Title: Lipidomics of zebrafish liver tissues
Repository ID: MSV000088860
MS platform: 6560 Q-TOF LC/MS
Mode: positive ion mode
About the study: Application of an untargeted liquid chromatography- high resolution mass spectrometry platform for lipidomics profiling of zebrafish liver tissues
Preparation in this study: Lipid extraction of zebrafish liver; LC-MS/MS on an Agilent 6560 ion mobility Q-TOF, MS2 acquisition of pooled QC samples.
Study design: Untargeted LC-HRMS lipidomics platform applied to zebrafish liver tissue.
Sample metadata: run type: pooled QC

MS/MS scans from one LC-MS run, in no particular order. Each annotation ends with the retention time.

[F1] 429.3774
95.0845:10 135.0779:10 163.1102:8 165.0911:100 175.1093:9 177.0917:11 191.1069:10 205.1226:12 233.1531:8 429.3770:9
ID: The ion is C29H49O2+. Class: Prenol lipids. (p = 0.99). Retention 5.9 min.
Candidates, with the chance of each: Cc1c(C)c2c(c(C)c1O)C=CC(C)(CCCC(C)CCCC(C)CCCC(C)C)O2 as [M+H]+: 0.12; Tocopherylquinone, CC1=C(C)C(=O)C(CCC(C)(O)CCCC(C)CCCC(C)CCCC(C)C)=C(C)C1=O as [M+H-H2O]+: 0.09; Cc1c(C)c2c(c(C)c1O)CCC(C)(CCCC(C)CCCC(C)CCCC(C)(C)O)O2 as [M+H-H2O]+: 0.04; 13-hydroxy-alpha-tocopherol, Cc1c(C)c2c(c(C)c1O)CCC(C)(CCCC(C)CCCC(C)CCCC(C)CO)O2 as [M+H-H2O]+: 0.03; none of these: 0.72

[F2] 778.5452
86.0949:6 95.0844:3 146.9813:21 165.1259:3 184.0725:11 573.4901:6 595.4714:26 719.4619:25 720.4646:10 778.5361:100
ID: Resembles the [M+Na]+ spectrum of PC 34:1 (m/z 782.5670); the precursor differs by -H4. Likely C42H78NO8P, observed as [M+Na]+. Likely change: four fewer hydrogens (two more double bonds or rings). Treat the relationship as a lead only. Retention 6.0 min.

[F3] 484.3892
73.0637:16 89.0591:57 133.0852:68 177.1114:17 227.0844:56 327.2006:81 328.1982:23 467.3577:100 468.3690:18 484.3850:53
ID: The ion is C24H54NO8+. Class: Organooxygen compounds. (p = 1.00). Retention 9.0 min.

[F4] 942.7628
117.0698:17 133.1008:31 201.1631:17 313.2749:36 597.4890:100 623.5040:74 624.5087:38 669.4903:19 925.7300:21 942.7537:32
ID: [M+NH4]+ of TG 58:11, C61H96O6 (rule-based lipid annotation). Sum composition; the individual chains are not resolved. Retention 7.6 min.

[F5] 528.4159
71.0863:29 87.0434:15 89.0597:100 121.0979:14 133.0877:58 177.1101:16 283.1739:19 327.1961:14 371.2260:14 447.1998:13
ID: The ion is C26H58NO9+. (p = 0.99). Retention 5.6 min.

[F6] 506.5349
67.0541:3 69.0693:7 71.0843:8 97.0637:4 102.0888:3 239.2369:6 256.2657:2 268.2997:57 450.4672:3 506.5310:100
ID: Ion C34H68NO+, likely [M+H]+ of C34H67NO; structure open. (p = 0.94). Retention 6.9 min.
Candidates for C34H67NO [M+H]+, with the chance of each: N-[(Z)-octadec-9-enyl]hexadecanamide, CCCCCCCCC=CCCCCCCCCNC(=O)CCCCCCCCCCCCCCC: 0.51; none of these: 0.49

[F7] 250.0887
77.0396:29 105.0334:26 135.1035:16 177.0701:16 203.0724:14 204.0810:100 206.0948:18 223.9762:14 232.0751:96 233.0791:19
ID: Tentative: 2-Cyano-3,3-diphenylacrylic acid (C16H11NO2, [M+H]+), C(#N)C(C(=O)O)=C(c1ccccc1)c1ccccc1, or a close isomer. Retention 3.6 min.

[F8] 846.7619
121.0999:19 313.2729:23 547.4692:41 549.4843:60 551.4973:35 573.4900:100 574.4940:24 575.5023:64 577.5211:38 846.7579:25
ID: triacylglycerol; TG 50:3; C53H96O6; [M+NH4]+. Only the total of carbons and double bonds is known. Retention 7.9 min.

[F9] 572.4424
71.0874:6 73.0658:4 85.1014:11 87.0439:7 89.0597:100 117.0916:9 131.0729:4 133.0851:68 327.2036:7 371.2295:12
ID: Peaks explained: 133.0851 C6H13O3+, 89.0597 C4H9O2+. Ion C28H62NO10+, likely [M+NH4]+ of C28H58O10; structure open. (p = 0.96). Retention 7.8 min.
Candidates for C28H58O10 [M+NH4]+, with the chance of each: CCCCCCCCCCOCCOCCOCCOCCOCCOCCOCCOCCOCCO: 0.53; CC(C)CCCCCCCOCCOCCOCCOCCOCCOCCOCCOCCOCCO: 0.04; none of these: 0.43

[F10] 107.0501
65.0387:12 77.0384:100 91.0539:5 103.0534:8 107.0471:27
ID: Assigned ions: 77.0384 C6H5+, 65.0387 C5H5+. The ion is C7H7O+. (p = 1.00). Retention 8.5 min.

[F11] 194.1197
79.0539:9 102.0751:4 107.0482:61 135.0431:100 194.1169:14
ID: Fragment formulas: 135.0431 C8H7O2+, 107.0482 C7H7O+, 79.0539 C6H7+. The ion is C11H16NO2+. (p = 1.00). Retention 0.4 min.

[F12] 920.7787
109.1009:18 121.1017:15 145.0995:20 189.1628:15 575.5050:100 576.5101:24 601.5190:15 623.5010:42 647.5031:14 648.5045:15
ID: Lipid: TG 56:8 (C59H98O6, [M+NH4]+). Retention 7.8 min.

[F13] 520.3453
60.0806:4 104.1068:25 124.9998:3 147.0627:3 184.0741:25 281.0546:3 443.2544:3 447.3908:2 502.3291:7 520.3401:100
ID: Lipid: LPC 18:2 (C26H50NO7P, [M+H]+). Double-bond position and branching are not determined. Retention 3.4 min.

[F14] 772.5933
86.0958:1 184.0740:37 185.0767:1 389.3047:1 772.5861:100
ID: The ion is C43H83NO8P+. (p = 1.00). Retention 6.4 min.

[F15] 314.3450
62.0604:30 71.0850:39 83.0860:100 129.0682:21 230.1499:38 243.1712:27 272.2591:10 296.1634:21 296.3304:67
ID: Main product ions: 296.3304 C20H42N+, 83.0860 C6H11+, 71.0850 C5H11+. The ion is C20H44NO+. (p = 0.93). Retention 5.5 min.
Candidates for C20H43NO [M+H]+, with the chance of each: 3-amino-2-methylnonadecan-4-ol, CCCCCCCCCCCCCCCC(O)C(N)C(C)C: 0.22; Paecilaminol, CCC(C)CC(C)CCCCCCCCCCC(O)C(C)N: 0.20; none of these: 0.58

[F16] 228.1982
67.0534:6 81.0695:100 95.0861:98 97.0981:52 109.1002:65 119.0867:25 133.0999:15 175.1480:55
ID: The ion is C13H26NO2+. (p = 1.00). Retention 2.0 min.

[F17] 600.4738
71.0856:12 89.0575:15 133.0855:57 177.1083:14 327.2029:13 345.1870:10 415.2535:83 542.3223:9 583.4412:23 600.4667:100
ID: Assigned ions: 415.2535 C18H39O10+, 133.0855 C6H13O3+. Polidocanol, CCCCCCCCCCCCOCCOCCOCCOCCOCCOCCOCCOCCOCCO or a close isomer (C30H62O10, [M+NH4]+). Class: Organooxygen compounds. (p = 0.91). Retention 3.4 min.
Candidates for C30H62O10 [M+NH4]+, with the chance of each: Polidocanol, CCCCCCCCCCCCOCCOCCOCCOCCOCCOCCOCCOCCOCCO: 0.48; none of these: 0.52

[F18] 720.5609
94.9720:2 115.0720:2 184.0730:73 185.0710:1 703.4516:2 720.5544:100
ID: Fragments are those of a phosphatidylcholine. Mass fits PC 31:0, C39H78NO8P, as [M+H]+. Retention 6.3 min.

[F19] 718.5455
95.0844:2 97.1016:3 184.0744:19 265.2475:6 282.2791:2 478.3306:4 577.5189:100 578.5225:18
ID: The ion is C39H77NO8P+. (p = 1.00). Retention 6.6 min.

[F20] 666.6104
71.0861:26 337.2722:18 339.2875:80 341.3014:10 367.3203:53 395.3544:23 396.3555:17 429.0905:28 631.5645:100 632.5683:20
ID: Level 3: DG 18:1_20:1 | C41H76O5 | [M+NH4]+. Retention 7.2 min.

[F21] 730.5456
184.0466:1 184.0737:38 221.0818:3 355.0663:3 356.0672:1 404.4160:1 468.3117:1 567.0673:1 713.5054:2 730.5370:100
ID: Assigned ions: 221.0818 C12H13O4+, 184.0737 C5H15NO4P+. Lipid: PC 32:2 (C40H76NO8P, [M+H]+). Retention 6.0 min.

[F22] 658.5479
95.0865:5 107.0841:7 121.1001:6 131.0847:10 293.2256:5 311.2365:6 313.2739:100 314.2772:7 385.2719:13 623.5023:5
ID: Main product ions: 385.2719 C25H37O3+, 313.2739 C19H37O3+, 131.0847 C10H11+. Level 3: DG 16:0_22:6 | C41H68O5 | [M+NH4]+. Double-bond positions are not determined. Retention 6.7 min.

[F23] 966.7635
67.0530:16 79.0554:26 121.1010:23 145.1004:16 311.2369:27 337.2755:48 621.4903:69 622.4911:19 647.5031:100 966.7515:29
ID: The ion is C63H100NO6+. (p = 0.98). Retention 7.5 min.

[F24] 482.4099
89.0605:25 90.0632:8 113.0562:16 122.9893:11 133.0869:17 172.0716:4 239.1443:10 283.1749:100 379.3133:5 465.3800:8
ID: Ion C25H56NO7+, likely [M+NH4]+ of C25H52O7; structure open. (p = 0.90). Retention 8.4 min.
Candidates for C25H52O7 [M+NH4]+, with the chance of each: CCCCCCCCCCCCCOCCOCCOCCOCCOCCOCCO: 0.19; CCCCCCCCCCCC(C)OCCOCCOCCOCCOCCOCCO (in silico): 0.10; none of these: 0.71

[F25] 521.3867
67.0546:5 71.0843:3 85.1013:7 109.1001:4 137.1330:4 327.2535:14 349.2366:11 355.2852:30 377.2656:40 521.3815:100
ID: Ion C29H54NaO6+, likely [M+Na]+ of C29H54O6; structure open. (p = 0.95). Retention 5.9 min.

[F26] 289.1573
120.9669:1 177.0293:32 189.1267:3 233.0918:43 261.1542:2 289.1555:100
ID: Peaks explained: 233.0918 C8H19NaO4P+, 177.0293 C4H11NaO4P+. Ion C12H27NaO4P+, likely [M+Na]+ of C12H27O4P; structure open. Class: Organic phosphoric acids and derivatives. (p = 0.99). Retention 3.1 min.
Candidates for C12H27O4P [M+Na]+, with the chance of each: Triisobutyl phosphate, CC(C)COP(=O)(OCC(C)C)OCC(C)C: 0.27; Tributyl phosphate, CCCCOP(=O)(OCCCC)OCCCC: 0.06; none of these: 0.67

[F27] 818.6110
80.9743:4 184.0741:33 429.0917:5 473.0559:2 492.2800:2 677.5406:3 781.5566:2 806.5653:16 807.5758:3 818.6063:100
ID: Main product ions: 184.0741 C5H15NO4P+, 80.9743 H2O3P+. Lipid: PC O-40:7 (C48H84NO7P, [M+H]+). Retention 6.4 min.

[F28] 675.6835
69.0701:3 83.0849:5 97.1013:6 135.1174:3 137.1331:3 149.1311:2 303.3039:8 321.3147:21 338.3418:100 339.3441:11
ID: The ion is C44H87N2O2+. (p = 0.99). Retention 5.3 min.

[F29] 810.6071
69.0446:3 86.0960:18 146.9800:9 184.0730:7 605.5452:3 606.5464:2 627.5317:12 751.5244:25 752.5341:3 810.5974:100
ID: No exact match. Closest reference: PC 34:1 ([M+Na]+ 782.5670), shifted by +28.0313 (+C2H4). Formula C44H86NO8P, [M+Na]+. Most simply C2H4 more (chain two carbons longer, or two methyls), position undetermined. The link is tentative. Retention 6.9 min.

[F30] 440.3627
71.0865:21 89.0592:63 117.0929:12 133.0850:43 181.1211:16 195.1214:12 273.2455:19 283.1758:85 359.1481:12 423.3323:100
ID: Fragment formulas: 423.3323 C22H47O7+, 283.1758 C12H27O7+. Ion C22H50NO7+, likely [M+NH4]+ of C22H46O7; structure open. (p = 0.95). Retention 4.6 min.
Candidates for C22H46O7 [M+NH4]+, with the chance of each: CCCCCCCCCCOCCOCCOCCOCCOCCOCCO: 0.42; CCCCCCCCC(C)OCCOCCOCCOCCOCCOCCO (in silico): 0.05; CCCCCC(CCC)COCCOCCOCCOCCOCCOCCO: 0.05; none of these: 0.48

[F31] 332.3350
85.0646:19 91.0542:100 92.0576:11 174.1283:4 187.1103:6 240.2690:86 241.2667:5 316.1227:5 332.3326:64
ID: Benzyl-dimethyl-tetradecylammonium, CCCCCCCCCCCCCC[N+](C)(C)Cc1ccccc1 or a close isomer (C23H42N, [M]+). Class: Benzene and substituted derivatives. (p = 0.94). Retention 3.3 min.
Candidates for C23H42N [M]+, with the chance of each: Benzyl-dimethyl-tetradecylammonium, CCCCCCCCCCCCCC[N+](C)(C)Cc1ccccc1: 0.94; none of these: 0.06

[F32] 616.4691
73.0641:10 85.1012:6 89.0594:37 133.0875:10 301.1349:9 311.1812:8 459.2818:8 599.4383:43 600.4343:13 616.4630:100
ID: Assigned ions: 600.4343 C29H62NO11+, 599.4383 C30H63O11+, 459.2818 C20H43O11+, 89.0594 C4H9O2+, 85.1012 C6H13+, 73.0641 C4H9O+. The ion is C30H66NO11+. (p = 0.98). Retention 3.1 min.

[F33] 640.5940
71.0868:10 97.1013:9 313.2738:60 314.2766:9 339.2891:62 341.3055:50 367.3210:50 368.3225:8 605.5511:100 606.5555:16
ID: Fragment formulas: 605.5511 C39H73O4+, 367.3210 C23H43O3+, 341.3055 C21H41O3+, 339.2891 C21H39O3+, 313.2738 C19H37O3+, 97.1013 C7H13+. DG 36:1, C39H74O5, [M+NH4]+; diacylglycerol by its class-specific fragments. Sum composition; the individual chains are not resolved. Retention 7.2 min.

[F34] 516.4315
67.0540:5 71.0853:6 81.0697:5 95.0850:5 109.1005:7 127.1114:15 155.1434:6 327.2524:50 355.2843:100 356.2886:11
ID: Ion C29H58NO6+, likely [M+NH4]+ of C29H54O6; structure open. (p = 0.97). Retention 5.9 min.

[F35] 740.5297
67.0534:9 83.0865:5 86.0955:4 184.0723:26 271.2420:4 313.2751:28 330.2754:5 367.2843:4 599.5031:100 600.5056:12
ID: The ion is C41H75NO8P+. (p = 1.00). Retention 6.3 min.
